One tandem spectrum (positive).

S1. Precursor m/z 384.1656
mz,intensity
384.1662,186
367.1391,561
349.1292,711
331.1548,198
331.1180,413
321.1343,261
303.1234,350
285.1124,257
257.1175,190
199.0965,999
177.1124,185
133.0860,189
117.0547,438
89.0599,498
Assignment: Composition C18H26NO8+; not identified further. (p = 1.00). It comes off at 226 s.
Fragment ions: 89.0599: C4H9O2+; 117.0547: C5H9O3+; 133.0860: C6H13O3+; 177.1124: C8H17O4+; 199.0965: C10H15O4+; 257.1175: C16H17O3+; 285.1124: C17H17O4+; 303.1234: C17H19O5+; 321.1343: C17H21O6+; 331.1180: C18H19O6+; 349.1292: C18H21O7+; 367.1391: C18H23O8+; 384.1662: C18H26NO8+ (precursor)

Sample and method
Source given for the study: Ocean Environmental Samples
MS platform: Q Exactive
This injection: method: Q Exactive
Dataset: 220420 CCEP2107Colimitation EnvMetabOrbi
